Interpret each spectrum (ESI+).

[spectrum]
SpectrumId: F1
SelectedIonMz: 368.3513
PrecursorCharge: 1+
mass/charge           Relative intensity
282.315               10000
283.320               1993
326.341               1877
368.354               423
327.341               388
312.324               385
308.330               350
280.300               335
Composition C23H46NO2+; not identified further. (p = 0.99). Retention 546 s.

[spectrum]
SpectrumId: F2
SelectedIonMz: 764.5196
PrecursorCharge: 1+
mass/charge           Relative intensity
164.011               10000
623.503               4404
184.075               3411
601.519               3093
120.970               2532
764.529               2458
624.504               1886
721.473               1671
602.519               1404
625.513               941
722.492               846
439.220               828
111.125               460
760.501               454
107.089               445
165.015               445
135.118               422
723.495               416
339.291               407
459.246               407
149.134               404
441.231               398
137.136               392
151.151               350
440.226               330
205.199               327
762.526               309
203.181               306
Assigned ions: 602.519 C38H68NO4+, 339.291 C21H39O3+, 135.118 C10H15+. Composition C41H76NNaO8P+; not identified further. Likely class: Glycerophospholipids. (p = 0.98). Retention 499 s.

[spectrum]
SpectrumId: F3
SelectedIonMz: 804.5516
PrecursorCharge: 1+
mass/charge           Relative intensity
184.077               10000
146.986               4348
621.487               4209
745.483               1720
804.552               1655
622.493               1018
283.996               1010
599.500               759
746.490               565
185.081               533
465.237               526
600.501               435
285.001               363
Composition C44H80NNaO8P+; not identified further. Likely class: Glycerophospholipids. (p = 0.98). Retention 499 s.

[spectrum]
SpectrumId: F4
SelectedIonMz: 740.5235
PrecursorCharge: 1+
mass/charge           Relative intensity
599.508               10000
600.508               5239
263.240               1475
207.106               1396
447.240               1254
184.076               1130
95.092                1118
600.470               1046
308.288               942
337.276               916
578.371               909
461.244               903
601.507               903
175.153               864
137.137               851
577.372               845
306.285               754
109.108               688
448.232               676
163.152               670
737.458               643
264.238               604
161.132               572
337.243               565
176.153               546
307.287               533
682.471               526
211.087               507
Main product ions: 599.508 C39H67O4+, 263.240 C18H31O+, 184.076 C12H10NO+. Composition C41H75NO8P+; not identified further. Likely class: Glycerophospholipids. (p = 0.99). Retention 456 s.

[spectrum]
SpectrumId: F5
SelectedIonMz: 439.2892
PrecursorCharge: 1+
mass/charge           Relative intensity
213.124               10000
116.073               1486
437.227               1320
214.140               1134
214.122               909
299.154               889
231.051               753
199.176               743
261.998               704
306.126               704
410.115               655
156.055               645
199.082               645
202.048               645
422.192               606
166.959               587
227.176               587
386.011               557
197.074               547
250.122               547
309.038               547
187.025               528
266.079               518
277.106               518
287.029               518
Peaks explained: 227.176 C12H23N2O2+, 213.124 C10H17N2O3+. Ion C22H39N4O5+, likely [M+H]+ of C22H38N4O5; structure open. Likely class: Polypeptides. (p = 0.92). Retention 173 s.
Possible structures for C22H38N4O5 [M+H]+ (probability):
- CCC(C)C(N)C(=O)NC(CC(C)C)C(=O)N1CCCC1C(=O)N1CCCC1C(=O)O 15%
- CCC(C)C(NC(=O)C(N)CC(C)C)C(=O)N1CCCC1C(=O)N1CCCC1C(=O)O (in silico) 6%
- CC(C)CC(N)C(=O)NC(CC(C)C)C(=O)N1CCCC1C(=O)N1CCCC1C(=O)O (in silico) 5%
- CCC(C)C(N)C(=O)NC(C(=O)N1CCCC1C(=O)N1CCCC1C(=O)O)C(C)CC (in silico) 4%
- something else 70%

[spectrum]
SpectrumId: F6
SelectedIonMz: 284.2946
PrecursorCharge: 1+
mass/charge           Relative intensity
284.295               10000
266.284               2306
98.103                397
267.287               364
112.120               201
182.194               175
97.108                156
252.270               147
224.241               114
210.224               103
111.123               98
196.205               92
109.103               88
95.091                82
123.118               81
Ion C18H38NO+, likely [M+H]+ of C18H37NO; structure open. (p = 0.95). Retention 506 s.
Possible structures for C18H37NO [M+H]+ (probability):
- N-octadecylidenehydroxylamine, CCCCCCCCCCCCCCCCCC=NO 32%
- N-octadecan-2-ylidenehydroxylamine, CCCCCCCCCCCCCCCCC(C)=NO 13%
- something else 55%

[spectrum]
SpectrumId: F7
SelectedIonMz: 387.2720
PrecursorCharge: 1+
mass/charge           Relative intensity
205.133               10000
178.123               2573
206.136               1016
Composition C20H36N4NaO2+; not identified further. (p = 0.98). Retention 209 s.

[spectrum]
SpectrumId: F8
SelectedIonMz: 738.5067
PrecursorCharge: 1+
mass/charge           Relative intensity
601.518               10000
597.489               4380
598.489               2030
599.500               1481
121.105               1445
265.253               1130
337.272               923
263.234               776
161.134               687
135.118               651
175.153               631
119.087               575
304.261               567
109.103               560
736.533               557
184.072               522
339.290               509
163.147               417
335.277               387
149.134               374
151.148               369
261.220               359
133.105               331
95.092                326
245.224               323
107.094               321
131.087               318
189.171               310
Fragment formulas: 598.489 C38H64NO4+, 339.290 C21H39O3+, 265.253 C18H33O+, 161.134 C12H17+, 135.118 C10H15+. Composition C41H73NO8P+; not identified further. Likely class: Glycerophospholipids. (p = 0.99). Retention 529 s.

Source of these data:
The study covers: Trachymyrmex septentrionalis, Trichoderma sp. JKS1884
Instrument: maXis
Sample metadata: extract: dichloromethane:methanol 2:1; treatment: PBS control; material: ants; time: day 4
Title: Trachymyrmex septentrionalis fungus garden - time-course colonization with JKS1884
